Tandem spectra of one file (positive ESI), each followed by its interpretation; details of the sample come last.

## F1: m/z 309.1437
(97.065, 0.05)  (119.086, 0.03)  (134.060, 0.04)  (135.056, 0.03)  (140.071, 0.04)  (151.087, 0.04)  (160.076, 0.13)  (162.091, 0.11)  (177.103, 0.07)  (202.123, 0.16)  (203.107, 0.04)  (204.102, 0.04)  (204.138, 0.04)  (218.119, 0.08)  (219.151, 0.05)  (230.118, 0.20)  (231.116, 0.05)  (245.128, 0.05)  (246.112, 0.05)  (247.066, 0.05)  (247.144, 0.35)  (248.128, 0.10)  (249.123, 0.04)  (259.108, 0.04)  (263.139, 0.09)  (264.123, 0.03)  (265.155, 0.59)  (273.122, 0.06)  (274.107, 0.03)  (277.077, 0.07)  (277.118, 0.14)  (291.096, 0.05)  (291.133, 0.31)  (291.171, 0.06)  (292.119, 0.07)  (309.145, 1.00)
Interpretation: The ion is C15H21N2O5+. Retention 3.1 min.
Peak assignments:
  309.145 C15H21N2O5+ precursor
  292.119 C15H18NO5+ (loss of NH3)
  291.133 C15H19N2O4+ (loss of H2O)
  277.118 C14H17N2O4+ (loss of CH4O)
  274.107 C15H16NO4+ (loss of H2O + NH3)
  265.155 C14H21N2O3+ (loss of CO2)
  264.123 C14H18NO4+ (loss of CH3NO)
  263.139 C14H19N2O3+ (loss of CH2O2)
  259.108 C14H15N2O3+ (loss of CH6O2)
  249.123 C13H17N2O3+ (loss of C2H4O2)
  248.128 C14H18NO3+ (loss of CH3NO2)
  247.144 C14H19N2O2+ (loss of CH2O3)
  246.112 C14H16NO3+ (loss of CH5NO2)
  230.118 C14H16NO2+ (loss of CH5NO3)
  204.138 C13H18NO+
  204.102 C12H14NO2+
  203.107 C13H15O2+
  202.123 C13H16NO+
  177.103 C10H13N2O+
  162.091 C10H12NO+
  160.076 C10H10NO+
  151.087 C8H11N2O+
  140.071 C7H10NO2+
  135.056 C7H7N2O+
  134.060 C8H8NO+
  119.086 C9H11+
  97.065 C6H9O+

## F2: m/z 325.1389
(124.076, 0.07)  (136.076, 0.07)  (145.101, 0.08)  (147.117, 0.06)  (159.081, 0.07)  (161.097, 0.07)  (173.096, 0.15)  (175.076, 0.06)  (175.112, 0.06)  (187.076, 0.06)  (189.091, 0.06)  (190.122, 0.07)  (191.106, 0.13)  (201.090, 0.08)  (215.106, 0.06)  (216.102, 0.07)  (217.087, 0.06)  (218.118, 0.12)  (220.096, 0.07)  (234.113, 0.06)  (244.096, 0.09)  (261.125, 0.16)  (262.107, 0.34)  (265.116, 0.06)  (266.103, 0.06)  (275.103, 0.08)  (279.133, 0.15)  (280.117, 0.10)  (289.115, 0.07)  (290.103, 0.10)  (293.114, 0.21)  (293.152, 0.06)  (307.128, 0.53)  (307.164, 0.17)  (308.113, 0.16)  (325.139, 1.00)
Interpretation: The ion is C15H21N2O6+. Retention 3.1 min.
Peak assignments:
  325.139 C15H21N2O6+ precursor
  308.113 C15H18NO6+ (loss of NH3)
  307.128 C15H19N2O5+ (loss of H2O)
  293.114 C14H17N2O5+ (loss of CH4O)
  290.103 C15H16NO5+ (loss of H2O + NH3)
  280.117 C14H18NO5+ (loss of CH3NO)
  279.133 C14H19N2O4+ (loss of CH2O2)
  275.103 C14H15N2O4+ (loss of CH6O2)
  266.103 C13H16NO5+ (loss of C2H5NO)
  262.107 C14H16NO4+ (loss of CH5NO2)
  244.096 C14H14NO3+ (loss of CH7NO3)
  234.113 C13H16NO3+ (loss of C2H5NO3)
  220.096 C12H14NO3+
  218.118 C13H16NO2+
  217.087 C13H13O3+
  216.102 C13H14NO2+
  215.106 C14H15O2+
  191.106 C12H15O2+
  190.122 C12H16NO+
  189.091 C12H13O2+
  187.076 C12H11O2+
  175.112 C12H15O+
  175.076 C11H11O2+
  173.096 C12H13O+
  161.097 C11H13O+
  159.081 C11H11O+
  147.117 C11H15+
  145.101 C11H13+
  136.076 C8H10NO+
  124.076 C7H10NO+

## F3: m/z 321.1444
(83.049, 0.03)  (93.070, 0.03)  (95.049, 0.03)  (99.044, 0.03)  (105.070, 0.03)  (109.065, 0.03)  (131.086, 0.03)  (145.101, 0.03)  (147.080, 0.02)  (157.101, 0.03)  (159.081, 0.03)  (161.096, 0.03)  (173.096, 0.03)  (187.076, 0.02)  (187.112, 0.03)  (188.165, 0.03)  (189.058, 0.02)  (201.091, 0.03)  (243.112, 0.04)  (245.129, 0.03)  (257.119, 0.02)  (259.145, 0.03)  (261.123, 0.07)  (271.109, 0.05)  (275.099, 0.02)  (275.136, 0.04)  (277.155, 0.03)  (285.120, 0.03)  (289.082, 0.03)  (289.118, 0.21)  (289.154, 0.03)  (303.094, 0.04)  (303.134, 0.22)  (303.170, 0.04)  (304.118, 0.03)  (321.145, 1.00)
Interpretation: The ion is C16H21N2O5+. Retention 3.1 min.
Peak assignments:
  321.145 C16H21N2O5+ precursor
  304.118 C16H18NO5+ (loss of NH3)
  303.134 C16H19N2O4+ (loss of H2O)
  289.118 C15H17N2O4+ (loss of CH4O)
  277.155 C15H21N2O3+ (loss of CO2)
  271.109 C15H15N2O3+ (loss of CH6O2)
  261.123 C14H17N2O3+ (loss of C2H4O2)
  259.145 C15H19N2O2+ (loss of CH2O3)
  245.129 C14H17N2O2+ (loss of C2H4O3)
  243.112 C14H15N2O2+ (loss of C2H6O3)
  201.091 C13H13O2+
  187.112 C13H15O+
  187.076 C12H11O2+
  173.096 C12H13O+
  161.096 C11H13O+
  159.081 C11H11O+
  157.101 C12H13+
  147.080 C10H11O+
  145.101 C11H13+
  131.086 C10H11+
  109.065 C7H9O+
  105.070 C8H9+
  99.044 C5H7O2+
  95.049 C6H7O+
  93.070 C7H9+
  83.049 C5H7O+

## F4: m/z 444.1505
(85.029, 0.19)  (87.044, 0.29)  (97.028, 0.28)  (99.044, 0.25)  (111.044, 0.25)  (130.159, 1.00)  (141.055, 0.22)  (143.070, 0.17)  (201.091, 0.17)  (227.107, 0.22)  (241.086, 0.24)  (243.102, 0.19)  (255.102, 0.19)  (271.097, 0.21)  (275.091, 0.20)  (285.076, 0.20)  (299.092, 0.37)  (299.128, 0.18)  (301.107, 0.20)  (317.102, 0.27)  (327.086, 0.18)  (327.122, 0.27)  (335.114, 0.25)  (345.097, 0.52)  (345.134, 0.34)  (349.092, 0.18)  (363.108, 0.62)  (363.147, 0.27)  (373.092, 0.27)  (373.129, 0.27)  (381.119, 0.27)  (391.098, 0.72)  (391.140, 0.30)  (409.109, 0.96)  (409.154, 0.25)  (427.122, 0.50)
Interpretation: The ion is C19H26NO11+. Retention 2.9 min.
Peak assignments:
  381.119 C18H21O9+ (loss of CH5NO2)
  373.092 C19H17O8+ (loss of H9NO3)
  363.108 C18H19O8+ (loss of CH7NO3)
  349.092 C17H17O8+ (loss of C2H9NO3)
  345.097 C18H17O7+ (loss of CH9NO4)
  327.086 C18H15O6+
  317.102 C17H17O6+
  301.107 C17H17O5+
  299.128 C18H19O4+
  299.092 C17H15O5+
  285.076 C16H13O5+
  275.091 C15H15O5+
  271.097 C16H15O4+
  255.102 C16H15O3+
  243.102 C15H15O3+
  241.086 C15H13O3+
  227.107 C15H15O2+
  201.091 C13H13O2+
  143.070 C7H11O3+
  141.055 C7H9O3+
  111.044 C6H7O2+
  99.044 C5H7O2+
  97.028 C5H5O2+
  87.044 C4H7O2+
  85.029 C4H5O2+

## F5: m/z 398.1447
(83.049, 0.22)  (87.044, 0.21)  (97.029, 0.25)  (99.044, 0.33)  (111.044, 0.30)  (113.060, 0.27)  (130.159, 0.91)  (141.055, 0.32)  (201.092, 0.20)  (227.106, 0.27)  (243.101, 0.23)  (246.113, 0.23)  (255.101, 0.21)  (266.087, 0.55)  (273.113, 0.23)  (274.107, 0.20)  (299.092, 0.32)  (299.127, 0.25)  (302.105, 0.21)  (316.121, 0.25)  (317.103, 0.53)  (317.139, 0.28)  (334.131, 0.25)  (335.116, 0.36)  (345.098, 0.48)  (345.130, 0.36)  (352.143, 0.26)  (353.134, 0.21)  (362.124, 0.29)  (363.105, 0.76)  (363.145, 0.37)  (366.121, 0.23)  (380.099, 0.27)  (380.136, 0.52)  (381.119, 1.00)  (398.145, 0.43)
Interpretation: The ion is C18H24NO9+. Retention 2.9 min.
Peak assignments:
  398.145 C18H24NO9+ precursor
  381.119 C18H21O9+ (loss of NH3)
  362.124 C18H20NO7+ (loss of 2 H2O)
  345.098 C18H17O7+ (loss of 2 H2O + NH3)
  317.103 C17H17O6+ (loss of CH7NO3)
  299.092 C17H15O5+ (loss of CH9NO4)
  274.107 C15H16NO4+
  273.113 C16H17O4+
  266.087 C9H16NO8+
  255.101 C16H15O3+
  246.113 C14H16NO3+
  243.101 C15H15O3+
  227.106 C15H15O2+
  201.092 C13H13O2+
  141.055 C7H9O3+
  113.060 C6H9O2+
  111.044 C6H7O2+
  99.044 C5H7O2+
  97.029 C5H5O2+
  87.044 C4H7O2+
  83.049 C5H7O+

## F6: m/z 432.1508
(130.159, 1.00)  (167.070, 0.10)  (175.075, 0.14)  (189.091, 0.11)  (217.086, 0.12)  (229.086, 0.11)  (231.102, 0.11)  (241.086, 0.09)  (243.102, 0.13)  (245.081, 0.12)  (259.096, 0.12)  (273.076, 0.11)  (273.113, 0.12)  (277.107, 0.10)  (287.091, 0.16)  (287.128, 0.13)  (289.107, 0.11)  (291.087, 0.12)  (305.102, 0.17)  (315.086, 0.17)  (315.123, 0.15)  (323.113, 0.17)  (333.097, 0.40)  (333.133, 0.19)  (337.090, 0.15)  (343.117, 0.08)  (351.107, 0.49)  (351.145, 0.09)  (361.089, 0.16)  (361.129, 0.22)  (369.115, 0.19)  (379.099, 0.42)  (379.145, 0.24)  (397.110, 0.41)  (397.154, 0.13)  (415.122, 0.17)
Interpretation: The ion is C18H26NO11+. Retention 3.0 min.
Peak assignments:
  351.107 C17H19O8+ (loss of CH7NO3)
  333.097 C17H17O7+ (loss of CH9NO4)
  323.113 C16H19O7+
  315.086 C17H15O6+
  305.102 C16H17O6+
  291.087 C15H15O6+
  289.107 C16H17O5+
  287.128 C17H19O4+
  287.091 C16H15O5+
  277.107 C15H17O5+
  273.113 C16H17O4+
  273.076 C15H13O5+
  259.096 C15H15O4+
  243.102 C15H15O3+
  241.086 C15H13O3+
  231.102 C14H15O3+
  229.086 C14H13O3+
  217.086 C13H13O3+
  189.091 C12H13O2+
  175.075 C11H11O2+
  167.070 C9H11O3+

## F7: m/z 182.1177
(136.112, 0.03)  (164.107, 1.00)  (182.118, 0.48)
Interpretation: Likely formula C10H15NO2 ([M+H]+, ion C10H16NO2+). Retention 3.1 min.
Peak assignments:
  182.118 C10H16NO2+ precursor
  164.107 C10H14NO+ (loss of H2O)

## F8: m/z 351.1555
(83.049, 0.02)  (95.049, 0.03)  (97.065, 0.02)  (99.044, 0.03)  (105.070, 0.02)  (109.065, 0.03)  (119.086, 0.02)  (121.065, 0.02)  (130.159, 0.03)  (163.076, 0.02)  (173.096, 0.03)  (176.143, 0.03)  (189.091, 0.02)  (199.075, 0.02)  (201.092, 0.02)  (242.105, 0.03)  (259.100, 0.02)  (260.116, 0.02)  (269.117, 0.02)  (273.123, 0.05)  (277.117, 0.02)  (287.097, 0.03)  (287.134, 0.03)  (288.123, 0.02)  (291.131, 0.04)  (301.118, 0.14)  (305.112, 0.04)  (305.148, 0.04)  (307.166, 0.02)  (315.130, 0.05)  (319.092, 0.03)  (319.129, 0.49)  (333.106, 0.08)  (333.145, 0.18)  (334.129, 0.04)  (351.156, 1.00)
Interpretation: Ion formula probably C17H23N2O6+. Retention 2.9 min.
Peak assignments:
  351.156 C17H23N2O6+ precursor
  334.129 C17H20NO6+ (loss of NH3)
  333.145 C17H21N2O5+ (loss of H2O)
  319.129 C16H19N2O5+ (loss of CH4O)
  307.166 C16H23N2O4+ (loss of CO2)
  305.112 C15H17N2O5+ (loss of C2H6O)
  301.118 C16H17N2O4+ (loss of CH6O2)
  288.123 C16H18NO4+ (loss of CH5NO2)
  273.123 C15H17N2O3+ (loss of C2H6O3)
  201.092 C13H13O2+
  199.075 C13H11O2+
  189.091 C12H13O2+
  176.143 C12H18N+
  173.096 C12H13O+
  163.076 C10H11O2+
  121.065 C8H9O+
  119.086 C9H11+
  109.065 C7H9O+
  105.070 C8H9+
  99.044 C5H7O2+
  97.065 C6H9O+
  95.049 C6H7O+
  83.049 C5H7O+

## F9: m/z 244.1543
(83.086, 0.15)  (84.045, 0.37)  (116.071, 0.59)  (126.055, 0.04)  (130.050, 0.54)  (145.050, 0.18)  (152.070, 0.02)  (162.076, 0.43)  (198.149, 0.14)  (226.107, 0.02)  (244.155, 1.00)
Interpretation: The ion is C12H22NO4+. Class: Carboxylic acids and derivatives. Retention 2.8 min.
Peak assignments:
  244.155 C12H22NO4+ precursor
  198.149 C11H20NO2+ (loss of CH2O2)
  162.076 C6H12NO4+ (loss of C6H10)
  145.050 C6H9O4+ (loss of C6H13N)
  130.050 C5H8NO3+
  126.055 C6H8NO2+
  116.071 C5H10NO2+
  84.045 C4H6NO+
  83.086 C6H11+

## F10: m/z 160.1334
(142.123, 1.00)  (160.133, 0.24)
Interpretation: The ion is C8H18NO2+. Retention 2.9 min.
Peak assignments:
  160.133 C8H18NO2+ precursor
  142.123 C8H16NO+ (loss of H2O)

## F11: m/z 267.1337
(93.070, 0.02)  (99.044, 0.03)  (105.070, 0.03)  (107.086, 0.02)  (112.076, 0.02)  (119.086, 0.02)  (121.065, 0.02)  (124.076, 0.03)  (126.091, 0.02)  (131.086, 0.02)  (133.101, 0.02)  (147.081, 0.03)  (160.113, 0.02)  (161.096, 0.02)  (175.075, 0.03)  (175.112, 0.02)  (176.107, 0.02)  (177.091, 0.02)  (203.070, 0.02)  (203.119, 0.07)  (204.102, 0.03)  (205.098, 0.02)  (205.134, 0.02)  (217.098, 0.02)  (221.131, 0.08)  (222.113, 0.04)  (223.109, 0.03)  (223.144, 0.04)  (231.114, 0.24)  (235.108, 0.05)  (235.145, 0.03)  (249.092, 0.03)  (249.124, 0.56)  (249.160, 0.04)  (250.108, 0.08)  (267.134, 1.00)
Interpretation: Likely formula C13H18N2O4 ([M+H]+, ion C13H19N2O4+). Retention 2.8 min.
Peak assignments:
  267.134 C13H19N2O4+ precursor
  250.108 C13H16NO4+ (loss of NH3)
  249.124 C13H17N2O3+ (loss of H2O)
  235.108 C12H15N2O3+ (loss of CH4O)
  231.114 C13H15N2O2+ (loss of 2 H2O)
  223.144 C12H19N2O2+ (loss of CO2)
  222.113 C12H16NO3+ (loss of CH3NO)
  205.098 C11H13N2O2+ (loss of C2H6O2)
  204.102 C12H14NO2+ (loss of CH5NO2)
  175.075 C11H11O2+ (loss of C2H8N2O2)
  161.096 C11H13O+
  147.081 C10H11O+
  133.101 C10H13+
  124.076 C7H10NO+
  112.076 C6H10NO+
  105.070 C8H9+
  99.044 C5H7O2+

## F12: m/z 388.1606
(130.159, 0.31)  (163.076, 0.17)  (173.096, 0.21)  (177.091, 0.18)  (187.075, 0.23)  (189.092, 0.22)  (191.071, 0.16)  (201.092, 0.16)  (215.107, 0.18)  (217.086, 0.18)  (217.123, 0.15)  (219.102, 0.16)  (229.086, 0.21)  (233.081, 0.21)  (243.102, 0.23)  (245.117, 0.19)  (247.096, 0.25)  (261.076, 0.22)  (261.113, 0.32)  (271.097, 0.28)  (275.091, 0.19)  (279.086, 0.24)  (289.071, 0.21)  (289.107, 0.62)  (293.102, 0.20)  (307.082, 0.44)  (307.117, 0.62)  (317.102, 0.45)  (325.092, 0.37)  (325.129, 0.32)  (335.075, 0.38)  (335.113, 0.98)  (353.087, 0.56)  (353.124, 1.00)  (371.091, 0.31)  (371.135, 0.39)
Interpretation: The ion is C17H26NO9+. Retention 2.9 min.
Peak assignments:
  371.135 C17H23O9+ (loss of NH3)
  353.124 C17H21O8+ (loss of H2O + NH3)
  335.113 C17H19O7+ (loss of 2 H2O + NH3)
  325.129 C16H21O7+ (loss of CH5NO2)
  325.092 C15H17O8+ (loss of C2H9NO)
  317.102 C17H17O6+ (loss of H9NO3)
  307.117 C16H19O6+ (loss of CH7NO3)
  307.082 C15H15O7+ (loss of C2H11NO2)
  293.102 C15H17O6+ (loss of C2H9NO3)
  289.107 C16H17O5+ (loss of CH9NO4)
  289.071 C15H13O6+ (loss of C2H13NO3)
  279.086 C14H15O6+
  275.091 C15H15O5+
  271.097 C16H15O4+
  261.113 C15H17O4+
  261.076 C14H13O5+
  247.096 C14H15O4+
  245.117 C15H17O3+
  243.102 C15H15O3+
  229.086 C14H13O3+
  219.102 C13H15O3+
  217.123 C14H17O2+
  215.107 C14H15O2+
  201.092 C13H13O2+
  191.071 C11H11O3+
  189.092 C12H13O2+
  187.075 C12H11O2+
  177.091 C11H13O2+
  173.096 C12H13O+
  163.076 C10H11O2+

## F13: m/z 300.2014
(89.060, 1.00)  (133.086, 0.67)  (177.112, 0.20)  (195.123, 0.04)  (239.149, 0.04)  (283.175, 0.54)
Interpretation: [M+NH4]+ of C12H26O7: Hexaethylene glycol, OCCOCCOCCOCCOCCOCCO. Class: Organooxygen compounds. Retention 2.9 min.
Peak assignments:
  283.175 C12H27O7+ (loss of NH3)
  133.086 C6H13O3+ (piece *CCOCCOCCO)
  89.060 C4H9O2+ (piece *CCOCCO)
Chance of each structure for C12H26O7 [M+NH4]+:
  95% Hexaethylene glycol, OCCOCCOCCOCCOCCOCCO
  5% other

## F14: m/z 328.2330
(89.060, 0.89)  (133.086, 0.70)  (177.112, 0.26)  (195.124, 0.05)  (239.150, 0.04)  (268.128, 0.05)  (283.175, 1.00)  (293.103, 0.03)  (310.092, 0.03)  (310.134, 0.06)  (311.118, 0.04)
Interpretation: Likely formula C14H30O7 ([M+NH4]+, ion C14H34NO7+). Retention 2.8 min.
Peak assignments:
  283.175 C12H27O7+ (loss of C2H7N)
  239.150 C10H23O6+ (loss of C4H11NO)
  195.124 C8H19O5+
  177.112 C8H17O4+
  133.086 C6H13O3+
  89.060 C4H9O2+

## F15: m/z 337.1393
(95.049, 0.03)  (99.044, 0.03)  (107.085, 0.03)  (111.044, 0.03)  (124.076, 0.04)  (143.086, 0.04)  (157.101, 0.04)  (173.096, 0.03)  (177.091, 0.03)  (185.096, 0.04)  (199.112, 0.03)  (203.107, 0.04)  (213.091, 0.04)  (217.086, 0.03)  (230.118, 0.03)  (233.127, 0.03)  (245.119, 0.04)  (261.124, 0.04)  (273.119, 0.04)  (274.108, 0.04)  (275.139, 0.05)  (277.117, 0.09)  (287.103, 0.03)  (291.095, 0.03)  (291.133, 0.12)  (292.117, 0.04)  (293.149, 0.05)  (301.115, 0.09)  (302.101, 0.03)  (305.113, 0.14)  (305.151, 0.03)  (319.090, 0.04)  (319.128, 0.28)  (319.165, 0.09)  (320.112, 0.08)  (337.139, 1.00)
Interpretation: The ion is C16H21N2O6+. Retention 2.9 min.
Peak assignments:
  337.139 C16H21N2O6+ precursor
  320.112 C16H18NO6+ (loss of NH3)
  319.128 C16H19N2O5+ (loss of H2O)
  305.113 C15H17N2O5+ (loss of CH4O)
  302.101 C16H16NO5+ (loss of H2O + NH3)
  293.149 C15H21N2O4+ (loss of CO2)
  292.117 C15H18NO5+ (loss of CH3NO)
  291.133 C15H19N2O4+ (loss of CH2O2)
  287.103 C15H15N2O4+ (loss of CH6O2)
  277.117 C14H17N2O4+ (loss of C2H4O2)
  275.139 C15H19N2O3+ (loss of CH2O3)
  274.108 C15H16NO4+ (loss of CH5NO2)
  261.124 C14H17N2O3+ (loss of C2H4O3)
  230.118 C14H16NO2+
  217.086 C13H13O3+
  213.091 C14H13O2+
  203.107 C13H15O2+
  199.112 C14H15O+
  185.096 C13H13O+
  177.091 C11H13O2+
  173.096 C12H13O+
  157.101 C12H13+
  143.086 C11H11+
  124.076 C7H10NO+
  111.044 C6H7O2+
  107.085 C8H11+
  99.044 C5H7O2+
  95.049 C6H7O+

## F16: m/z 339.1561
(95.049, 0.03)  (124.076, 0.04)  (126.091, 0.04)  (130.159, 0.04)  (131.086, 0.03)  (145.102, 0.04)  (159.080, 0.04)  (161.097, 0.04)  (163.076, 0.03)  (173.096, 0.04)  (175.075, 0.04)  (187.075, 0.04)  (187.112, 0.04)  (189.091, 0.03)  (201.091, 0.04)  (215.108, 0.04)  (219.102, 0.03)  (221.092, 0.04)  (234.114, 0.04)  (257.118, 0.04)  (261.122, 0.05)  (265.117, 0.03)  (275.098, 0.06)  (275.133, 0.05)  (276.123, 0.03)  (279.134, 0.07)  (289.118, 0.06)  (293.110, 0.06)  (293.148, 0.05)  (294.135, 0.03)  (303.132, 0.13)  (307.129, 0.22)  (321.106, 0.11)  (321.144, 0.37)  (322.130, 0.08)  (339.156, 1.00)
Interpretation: The ion is C16H23N2O6+. Retention 3.0 min.
Peak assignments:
  339.156 C16H23N2O6+ precursor
  321.144 C16H21N2O5+ (loss of H2O)
  307.129 C15H19N2O5+ (loss of CH4O)
  294.135 C15H20NO5+ (loss of CH3NO)
  289.118 C15H17N2O4+ (loss of CH6O2)
  279.134 C14H19N2O4+ (loss of C2H4O2)
  276.123 C15H18NO4+ (loss of CH5NO2)
  234.114 C13H16NO3+
  221.092 C11H13N2O3+
  219.102 C13H15O3+
  215.108 C14H15O2+
  201.091 C13H13O2+
  189.091 C12H13O2+
  187.112 C13H15O+
  187.075 C12H11O2+
  175.075 C11H11O2+
  173.096 C12H13O+
  163.076 C10H11O2+
  161.097 C11H13O+
  159.080 C11H11O+
  145.102 C11H13+
  131.086 C10H11+
  126.091 C7H12NO+
  124.076 C7H10NO+
  95.049 C6H7O+
Chance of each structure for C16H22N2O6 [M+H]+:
  11% Pyriferine b, C=C1CCC(OC)C(=O)C1=C(O)C1(C)NC(=O)CCC(N)C(=O)O1
  89% other

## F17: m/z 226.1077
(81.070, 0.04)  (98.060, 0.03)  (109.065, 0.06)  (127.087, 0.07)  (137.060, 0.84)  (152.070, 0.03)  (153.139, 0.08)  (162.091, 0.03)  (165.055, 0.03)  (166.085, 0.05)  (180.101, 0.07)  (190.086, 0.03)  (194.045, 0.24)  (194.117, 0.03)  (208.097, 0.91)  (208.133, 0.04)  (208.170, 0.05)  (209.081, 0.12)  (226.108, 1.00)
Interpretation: Likely formula C11H15NO4 ([M+H]+, ion C11H16NO4+). Retention 3.1 min.
Peak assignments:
  226.108 C11H16NO4+ precursor
  209.081 C11H13O4+ (loss of NH3)
  208.097 C11H14NO3+ (loss of H2O)
  180.101 C10H14NO2+ (loss of CH2O2)
  137.060 C8H9O2+ (loss of C3H7NO2)
  109.065 C7H9O+
  81.070 C6H9+

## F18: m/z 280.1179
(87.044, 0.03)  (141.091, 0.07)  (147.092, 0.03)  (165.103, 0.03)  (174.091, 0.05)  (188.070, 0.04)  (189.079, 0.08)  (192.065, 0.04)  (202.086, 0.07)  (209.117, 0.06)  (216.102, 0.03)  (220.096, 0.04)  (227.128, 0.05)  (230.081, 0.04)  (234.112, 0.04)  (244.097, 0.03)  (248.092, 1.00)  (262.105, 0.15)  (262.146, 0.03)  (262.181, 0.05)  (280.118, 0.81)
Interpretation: The ion is C14H18NO5+. Retention 3.0 min.
Peak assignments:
  280.118 C14H18NO5+ precursor
  248.092 C13H14NO4+ (loss of CH4O)
  230.081 C13H12NO3+ (loss of CH6O2)
  209.117 C12H17O3+ (loss of C2HNO2)
  202.086 C12H12NO2+ (loss of C2H6O3)
  174.091 C11H12NO+
  141.091 C8H13O2+

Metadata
Organism listed for the study: Coral reef
Preparation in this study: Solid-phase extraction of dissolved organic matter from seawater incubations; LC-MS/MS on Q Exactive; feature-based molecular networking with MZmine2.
Sample: material: seawater exudate (dissolved organic matter); setting: coral reef, Mo'orea (mesocosm incubation)
Dataset: IIN - Coral Reef Metabolites Moorea
